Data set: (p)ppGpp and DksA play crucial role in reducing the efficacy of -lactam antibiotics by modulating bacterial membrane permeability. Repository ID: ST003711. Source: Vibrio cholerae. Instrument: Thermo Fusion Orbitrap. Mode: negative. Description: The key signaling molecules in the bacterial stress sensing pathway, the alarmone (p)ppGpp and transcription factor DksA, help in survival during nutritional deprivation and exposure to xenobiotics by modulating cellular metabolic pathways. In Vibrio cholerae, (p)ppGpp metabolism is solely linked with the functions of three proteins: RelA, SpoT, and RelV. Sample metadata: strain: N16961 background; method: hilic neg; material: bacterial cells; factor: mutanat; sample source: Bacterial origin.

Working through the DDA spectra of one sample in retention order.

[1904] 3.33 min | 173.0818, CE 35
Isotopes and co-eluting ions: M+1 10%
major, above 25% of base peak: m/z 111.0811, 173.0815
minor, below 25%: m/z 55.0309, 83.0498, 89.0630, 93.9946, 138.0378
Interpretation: Ion C8H13O4-, likely [M-H]- of C8H14O4; structure open.
Chance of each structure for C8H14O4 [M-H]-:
- Suberic acid, O=C(O)CCCCCCC(=O)O, p=47%
- Duplicate orsellinic acid, CC1CC(O)CC(O)C1C(=O)O, p=7%
- not listed, p=46%
Peak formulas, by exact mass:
- m/z 83.0498 C5H7O- (loss of C3H6O3)
- m/z 111.0811 C7H11O- (loss of CH2O3)
- m/z 173.0815 C8H13O4- precursor

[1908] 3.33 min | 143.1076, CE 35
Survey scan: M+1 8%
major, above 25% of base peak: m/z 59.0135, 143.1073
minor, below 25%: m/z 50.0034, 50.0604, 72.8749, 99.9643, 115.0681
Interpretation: Ion C8H15O2-, likely [M-H]- of C8H16O2; structure open.
Chance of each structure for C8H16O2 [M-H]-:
- Hexyl acetate, CCCCCCOC(C)=O, p=25%
- not listed, p=75%
Peak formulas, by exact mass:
- m/z 59.0135 C2H3O2- (loss of C6H12)
- m/z 143.1073 C8H15O2- precursor

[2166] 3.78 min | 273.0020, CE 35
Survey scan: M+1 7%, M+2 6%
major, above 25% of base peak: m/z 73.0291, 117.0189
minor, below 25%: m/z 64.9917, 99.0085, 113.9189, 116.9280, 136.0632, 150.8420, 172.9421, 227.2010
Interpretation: Formula C6H11O10P ([M-H]-), rings plus double bonds: 2. No structure assigned.
Peak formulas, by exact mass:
- m/z 73.0291 C3H5O2- (loss of C3H5O8P)
- m/z 99.0085 C4H3O3- (loss of C2H7O7P)
- m/z 117.0189 C4H5O4- (loss of C2H5O6P)

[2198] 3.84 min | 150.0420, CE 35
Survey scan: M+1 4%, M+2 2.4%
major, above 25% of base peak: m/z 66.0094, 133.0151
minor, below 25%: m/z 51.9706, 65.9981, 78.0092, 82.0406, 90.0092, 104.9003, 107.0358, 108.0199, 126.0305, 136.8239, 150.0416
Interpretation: [M-H]- of guanine (C5H5N5O); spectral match. Nc1nc2nc[nH]c2c(=O)[nH]1.
Peak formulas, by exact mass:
- m/z 78.0092 C3N3- (loss of C2H4N2O)
- m/z 82.0406 C3H4N3- (loss of C2N2O)
- m/z 90.0092 C4N3- (loss of CH4N2O)
- m/z 107.0358 C4H3N4- (loss of HNCO)
- m/z 108.0199 C4H2N3O- (loss of CH2N2)
- m/z 150.0416 C5H4N5O- precursor

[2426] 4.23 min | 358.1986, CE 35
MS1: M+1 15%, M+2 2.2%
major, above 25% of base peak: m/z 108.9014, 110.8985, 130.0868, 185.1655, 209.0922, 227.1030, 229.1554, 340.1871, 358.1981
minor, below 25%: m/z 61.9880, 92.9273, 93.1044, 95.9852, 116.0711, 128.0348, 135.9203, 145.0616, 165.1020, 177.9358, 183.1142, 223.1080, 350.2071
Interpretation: The ion is C16H28N3O6-.
Peak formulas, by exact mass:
- m/z 95.9852 C4O3-•
- m/z 116.0711 C5H10NO2-
- m/z 128.0348 C5H6NO3-
- m/z 130.0868 C6H12NO2-
- m/z 145.0616 C5H9N2O3-
- m/z 165.1020 C9H13N2O- (loss of C7H15NO5)
- m/z 183.1142 C9H15N2O2- (loss of C7H13NO4)
- m/z 185.1655 C10H21N2O- (loss of C6H7NO5)
- m/z 209.0922 C10H13N2O3- (loss of C6H15NO3)
- m/z 223.1080 C11H15N2O3- (loss of C5H13NO3)
- m/z 227.1030 C10H15N2O4- (loss of C6H13NO2)
- m/z 229.1554 C11H21N2O3- (loss of C5H7NO3)
- m/z 340.1871 C16H26N3O5- (loss of H2O)
- m/z 358.1981 C16H28N3O6- precursor

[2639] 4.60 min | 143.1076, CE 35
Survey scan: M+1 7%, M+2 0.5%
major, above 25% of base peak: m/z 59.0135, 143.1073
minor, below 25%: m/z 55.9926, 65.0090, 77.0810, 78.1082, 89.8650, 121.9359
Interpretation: Ion C8H15O2-, likely [M-H]- of C8H16O2; structure open.
Chance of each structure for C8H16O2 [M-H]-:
- Hexyl acetate, CCCCCCOC(C)=O, p=25%
- not listed, p=75%
Peak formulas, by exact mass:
- m/z 59.0135 C2H3O2- (loss of C6H12)
- m/z 143.1073 C8H15O2- precursor

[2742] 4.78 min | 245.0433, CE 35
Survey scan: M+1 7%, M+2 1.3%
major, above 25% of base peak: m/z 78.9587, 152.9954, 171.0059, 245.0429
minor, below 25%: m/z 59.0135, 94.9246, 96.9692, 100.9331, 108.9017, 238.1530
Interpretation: The ion is C6H14O8P-.
Peak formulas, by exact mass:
- m/z 59.0135 C2H3O2- (loss of C4H11O6P)
- m/z 78.9587 O3P- (loss of C6H14O5)
- m/z 96.9692 H2O4P- (loss of C6H12O4)
- m/z 152.9954 C3H6O5P- (loss of C3H8O3)
- m/z 171.0059 C3H8O6P- (loss of C3H6O2)
- m/z 245.0429 C6H14O8P- precursor

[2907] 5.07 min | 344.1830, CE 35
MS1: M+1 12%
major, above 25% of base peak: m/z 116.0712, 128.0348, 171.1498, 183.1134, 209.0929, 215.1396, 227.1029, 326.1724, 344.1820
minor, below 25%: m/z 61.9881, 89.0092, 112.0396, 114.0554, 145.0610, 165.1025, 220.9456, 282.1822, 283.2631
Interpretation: The ion is C15H26N3O6-. Likely class: Carboxylic acids and derivatives.
Peak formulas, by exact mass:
- m/z 112.0396 C5H6NO2-
- m/z 114.0554 C5H8NO2-
- m/z 116.0712 C5H10NO2-
- m/z 128.0348 C5H6NO3-
- m/z 145.0610 C5H9N2O3- (loss of C10H17NO3)
- m/z 165.1025 C9H13N2O- (loss of C6H13NO5)
- m/z 171.1498 C9H19N2O- (loss of C6H7NO5)
- m/z 183.1134 C9H15N2O2- (loss of C6H11NO4)
- m/z 209.0929 C10H13N2O3- (loss of C5H13NO3)
- m/z 215.1396 C10H19N2O3- (loss of C5H7NO3)
- m/z 227.1029 C10H15N2O4- (loss of C5H11NO2)
- m/z 282.1822 C14H24N3O3- (loss of CH2O3)
- m/z 344.1820 C15H26N3O6- precursor

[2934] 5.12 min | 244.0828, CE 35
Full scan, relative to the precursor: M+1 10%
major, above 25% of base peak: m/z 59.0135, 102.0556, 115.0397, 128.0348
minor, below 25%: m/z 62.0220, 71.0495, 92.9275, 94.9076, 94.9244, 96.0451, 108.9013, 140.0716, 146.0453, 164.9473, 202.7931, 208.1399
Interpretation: The ion is C10H14NO6-. Likely class: Carboxylic acids and derivatives.
Peak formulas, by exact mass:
- m/z 59.0135 C2H3O2- (loss of C8H11NO4)
- m/z 71.0495 C4H7O- (loss of C6H7NO5)
- m/z 96.0451 C5H6NO- (loss of C5H8O5)
- m/z 102.0556 C4H8NO2- (loss of C6H6O4)
- m/z 115.0397 C5H7O3- (loss of C5H7NO3)
- m/z 128.0348 C5H6NO3- (loss of C5H8O3)
- m/z 140.0716 C7H10NO2- (loss of C3H4O4)
- m/z 146.0453 C5H8NO4- (loss of C5H6O2)

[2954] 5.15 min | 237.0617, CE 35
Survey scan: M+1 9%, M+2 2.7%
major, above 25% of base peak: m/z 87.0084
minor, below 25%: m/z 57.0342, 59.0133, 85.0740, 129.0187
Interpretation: The ion is C8H13O8-.
Chance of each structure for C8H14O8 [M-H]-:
- 3-Deoxy-manno-oct-2-ulosonic acid, O=C(O)C1(O)CC(O)C(O)C(C(O)CO)O1, p=31%
- O=C(O)C(=O)CC(O)C(O)C(O)C(O)CO, p=25%
- not listed, p=44%
Peak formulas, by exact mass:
- m/z 57.0342 C3H5O- (loss of C5H8O7)
- m/z 59.0133 C2H3O2- (loss of C6H10O6)
- m/z 87.0084 C3H3O3- (loss of C5H10O5)
- m/z 129.0187 C5H5O4- (loss of C3H8O4)

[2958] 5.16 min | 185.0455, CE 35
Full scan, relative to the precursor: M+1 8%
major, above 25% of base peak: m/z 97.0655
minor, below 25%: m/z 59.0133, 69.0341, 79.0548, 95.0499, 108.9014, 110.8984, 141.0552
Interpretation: Ion C8H9O5-, likely [M-H]- of C8H10O5; structure open.
Chance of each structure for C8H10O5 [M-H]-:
- 3-(2-hydroxy-4-methyl-5-oxo-2H-furan-3-yl)propanoic acid, CC1=C(CCC(=O)O)C(O)OC1=O, p=10%
- not listed, p=90%
Peak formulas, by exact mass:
- m/z 95.0499 C6H7O- (loss of C2H2O4)
- m/z 97.0655 C6H9O- (loss of C2O4)

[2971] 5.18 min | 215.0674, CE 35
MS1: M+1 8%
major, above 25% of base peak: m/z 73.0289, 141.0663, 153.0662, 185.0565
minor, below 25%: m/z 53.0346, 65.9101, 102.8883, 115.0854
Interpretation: Ion C8H11N2O5-, likely [M-H]- of C8H12N2O5; structure open.
Chance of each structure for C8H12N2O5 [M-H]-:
- O=C1CCC(C(=O)NC(CO)C(=O)O)N1, p=13%
- not listed, p=87%
Peak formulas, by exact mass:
- m/z 73.0289 C3H5O2- (loss of C5H6N2O3)
- m/z 141.0663 C6H9N2O2- (loss of C2H2O3)
- m/z 153.0662 C7H9N2O2- (loss of CH2O3)
- m/z 185.0565 C7H9N2O4- (loss of CH2O)

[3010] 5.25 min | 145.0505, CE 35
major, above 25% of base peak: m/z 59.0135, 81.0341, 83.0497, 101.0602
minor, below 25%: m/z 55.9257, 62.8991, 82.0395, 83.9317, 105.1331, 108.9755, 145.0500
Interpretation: The ion is C6H9O4-.
Peak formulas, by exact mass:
- m/z 59.0135 C2H3O2- (loss of C4H6O2)
- m/z 81.0341 C5H5O- (loss of CH2O2 + H2O)
- m/z 83.0497 C5H7O- (loss of CH2O3)
- m/z 101.0602 C5H9O2- (loss of CO2)
- m/z 145.0500 C6H9O4- precursor

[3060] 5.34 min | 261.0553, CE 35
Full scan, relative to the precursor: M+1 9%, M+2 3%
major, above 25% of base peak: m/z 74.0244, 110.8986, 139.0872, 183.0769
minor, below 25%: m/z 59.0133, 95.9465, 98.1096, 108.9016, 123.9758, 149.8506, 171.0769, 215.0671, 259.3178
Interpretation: Ion C9H13N2O5S-, likely [M-H]- of C9H14N2O5S; structure open. Likely class: Carboxylic acids and derivatives.
Chance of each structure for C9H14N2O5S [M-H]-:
- O=C(O)CNC(=O)C1CCSCC(C(=O)O)N1 (in silico), p=13%
- O=C(O)C(CS)NC(=O)C1CCCN1C(=O)O (in silico), p=4%
- not listed, p=83%
Peak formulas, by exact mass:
- m/z 59.0133 C2H3O2-
- m/z 74.0244 C2H4NO2- (loss of C7H9NO3S)
- m/z 139.0872 C7H11N2O- (loss of C2H2O4S)
- m/z 171.0769 C7H11N2O3- (loss of C2H2O2S)
- m/z 183.0769 C8H11N2O3- (loss of CH2O2S)
- m/z 215.0671 C8H11N2O5- (loss of CH2S)

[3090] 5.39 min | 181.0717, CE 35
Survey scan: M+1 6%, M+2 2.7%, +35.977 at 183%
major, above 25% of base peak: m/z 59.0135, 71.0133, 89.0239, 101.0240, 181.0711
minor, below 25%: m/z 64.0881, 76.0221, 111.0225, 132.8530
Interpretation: The ion is C6H13O6-.
Peak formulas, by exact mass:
- m/z 59.0135 C2H3O2- (loss of C4H10O4)
- m/z 71.0133 C3H3O2- (loss of C3H10O4)
- m/z 89.0239 C3H5O3- (loss of C3H8O3)
- m/z 101.0240 C4H5O3- (loss of C2H8O3)
- m/z 181.0711 C6H13O6- precursor

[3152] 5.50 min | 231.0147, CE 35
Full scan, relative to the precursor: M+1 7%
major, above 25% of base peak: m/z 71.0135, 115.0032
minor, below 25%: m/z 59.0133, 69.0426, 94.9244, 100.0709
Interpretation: The ion is C8H7O8-.
Peak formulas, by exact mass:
- m/z 59.0133 C2H3O2- (loss of C6H4O6)
- m/z 71.0135 C3H3O2- (loss of C5H4O6)
- m/z 115.0032 C4H3O4- (loss of C4H4O4)

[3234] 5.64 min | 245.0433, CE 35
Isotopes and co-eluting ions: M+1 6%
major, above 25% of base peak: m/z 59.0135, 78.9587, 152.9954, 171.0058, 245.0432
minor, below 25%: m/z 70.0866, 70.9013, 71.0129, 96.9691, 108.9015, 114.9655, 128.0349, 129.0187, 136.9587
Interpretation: The ion is C6H14O8P-.
Peak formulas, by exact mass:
- m/z 59.0135 C2H3O2- (loss of C4H11O6P)
- m/z 71.0129 C3H3O2- (loss of C3H11O6P)
- m/z 78.9587 O3P- (loss of C6H14O5)
- m/z 96.9691 H2O4P- (loss of C6H12O4)
- m/z 129.0187 C5H5O4- (loss of CH9O4P)
- m/z 152.9954 C3H6O5P- (loss of C3H8O3)
- m/z 171.0058 C3H8O6P- (loss of C3H6O2)
- m/z 245.0432 C6H14O8P- precursor

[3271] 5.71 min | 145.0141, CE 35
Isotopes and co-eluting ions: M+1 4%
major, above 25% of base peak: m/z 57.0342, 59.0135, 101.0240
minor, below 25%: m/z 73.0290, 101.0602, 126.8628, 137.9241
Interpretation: Ion C5H5O5-, likely [M-H]- of C5H6O5; structure open.
Chance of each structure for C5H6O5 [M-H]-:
- Alpha-ketoglutaric acid, O=C(O)CCC(=O)C(=O)O, p=50%
- Acetonedicarboxylic acid, O=C(O)CC(=O)CC(=O)O, p=20%
- not listed, p=30%
Peak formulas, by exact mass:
- m/z 57.0342 C3H5O- (loss of C2O4)
- m/z 59.0135 C2H3O2- (loss of C3H2O3)
- m/z 73.0290 C3H5O2- (loss of C2O3)
- m/z 101.0240 C4H5O3- (loss of CO2)

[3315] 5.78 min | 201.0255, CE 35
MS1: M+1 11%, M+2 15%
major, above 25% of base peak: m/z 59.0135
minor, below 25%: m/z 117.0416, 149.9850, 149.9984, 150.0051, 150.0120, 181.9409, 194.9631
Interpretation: Unassigned.

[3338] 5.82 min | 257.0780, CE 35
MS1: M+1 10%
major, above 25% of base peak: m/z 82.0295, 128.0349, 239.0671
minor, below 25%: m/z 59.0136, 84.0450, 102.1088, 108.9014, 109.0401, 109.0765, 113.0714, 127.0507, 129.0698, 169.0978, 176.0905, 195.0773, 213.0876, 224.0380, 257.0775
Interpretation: The ion is C10H13N2O6-.
Peak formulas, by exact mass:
- m/z 59.0136 C2H3O2- (loss of C8H10N2O4)
- m/z 82.0295 C4H4NO- (loss of C6H9NO5)
- m/z 84.0450 C4H6NO- (loss of C6H7NO5)
- m/z 109.0401 C5H5N2O- (loss of C5H8O5)
- m/z 109.0765 C6H9N2- (loss of C4H4O6)
- m/z 113.0714 C5H9N2O- (loss of C5H4O5)
- m/z 127.0507 C5H7N2O2- (loss of C5H6O4)
- m/z 128.0349 C5H6NO3- (loss of C5H7NO3)
- m/z 169.0978 C8H13N2O2- (loss of C2O4)
- m/z 195.0773 C9H11N2O3- (loss of CH2O3)
- m/z 213.0876 C9H13N2O4- (loss of CO2)
- m/z 239.0671 C10H11N2O5- (loss of H2O)
- m/z 257.0775 C10H13N2O6- precursor

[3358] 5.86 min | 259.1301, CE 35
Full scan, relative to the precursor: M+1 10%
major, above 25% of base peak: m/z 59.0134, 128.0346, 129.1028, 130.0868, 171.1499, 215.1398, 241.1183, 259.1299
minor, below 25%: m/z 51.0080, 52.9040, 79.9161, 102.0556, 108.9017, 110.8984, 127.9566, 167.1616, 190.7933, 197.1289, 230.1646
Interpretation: Ion C11H19N2O5-, likely [M-H]- of C11H20N2O5; structure open.
Chance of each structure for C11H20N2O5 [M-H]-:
- gamma-Glu-Ile, CCC(C)C(NC(=O)CCC(N)C(=O)O)C(=O)O, p=10%
- Glu-Leu, CC(C)CC(NC(=O)C(N)CCC(=O)O)C(=O)O, p=8%
- gamma-Glutamylleucine, CC(C)CC(NC(=O)CCC(N)C(=O)O)C(=O)O, p=5%
- Isoleucylglutamate, CCC(C)C(N)C(=O)NC(CCC(=O)O)C(=O)O, p=4%
- Leu-Glu, CC(C)CC(N)C(=O)NC(CCC(=O)O)C(=O)O, p=3%
- not listed, p=70%
Peak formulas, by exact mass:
- m/z 51.0080 H3O3-
- m/z 59.0134 C2H3O2-
- m/z 102.0556 C4H8NO2- (loss of C7H11NO3)
- m/z 128.0346 C5H6NO3- (loss of C6H13NO2)
- m/z 129.1028 C6H13N2O- (loss of C5H6O4)
- m/z 130.0868 C6H12NO2- (loss of C5H7NO3)
- m/z 171.1499 C9H19N2O- (loss of C2O4)
- m/z 197.1289 C10H17N2O2- (loss of CH2O3)
- m/z 215.1398 C10H19N2O3- (loss of CO2)
- m/z 241.1183 C11H17N2O4- (loss of H2O)
- m/z 259.1299 C11H19N2O5- precursor

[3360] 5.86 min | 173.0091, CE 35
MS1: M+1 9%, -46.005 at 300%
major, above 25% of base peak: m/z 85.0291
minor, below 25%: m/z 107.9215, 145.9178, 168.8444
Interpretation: The ion is C6H5O6-.
Peak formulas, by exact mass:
- m/z 85.0291 C4H5O2- (loss of C2O4)

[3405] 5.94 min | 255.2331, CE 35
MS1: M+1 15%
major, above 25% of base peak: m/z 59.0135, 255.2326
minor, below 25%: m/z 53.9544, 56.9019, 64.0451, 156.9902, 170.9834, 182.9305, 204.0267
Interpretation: The ion is C16H31O2-.
Chance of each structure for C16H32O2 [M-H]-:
- tetradecan-2-yl acetate, CCCCCCCCCCCCC(C)OC(C)=O, p=7%
- Tetradecyl acetate, CCCCCCCCCCCCCCOC(C)=O, p=5%
- tetradecan-7-yl acetate, CCCCCCCC(CCCCCC)OC(C)=O, p=4%
- tetradecan-6-yl acetate, CCCCCCCCC(CCCCC)OC(C)=O, p=3%
- not listed, p=81%
Peak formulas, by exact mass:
- m/z 59.0135 C2H3O2- (loss of C14H28)
- m/z 255.2326 C16H31O2- precursor

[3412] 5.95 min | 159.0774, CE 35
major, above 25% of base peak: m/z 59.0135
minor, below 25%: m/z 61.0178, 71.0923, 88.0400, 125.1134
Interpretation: The ion is C6H11N2O3-.
Peak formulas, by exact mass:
- m/z 59.0135 C2H3O2- (loss of C4H8N2O)

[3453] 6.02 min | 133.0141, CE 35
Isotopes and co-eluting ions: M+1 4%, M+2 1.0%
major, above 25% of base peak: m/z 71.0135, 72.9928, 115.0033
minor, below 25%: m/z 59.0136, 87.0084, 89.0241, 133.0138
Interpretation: The ion is C4H5O5-. Likely class: Hydroxy acids and derivatives.
Peak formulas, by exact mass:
- m/z 71.0135 C3H3O2- (loss of CH2O3)
- m/z 72.9928 C2HO3- (loss of C2H4O2)
- m/z 89.0241 C3H5O3- (loss of CO2)
- m/z 115.0033 C4H3O4- (loss of H2O)
- m/z 133.0138 C4H5O5- precursor
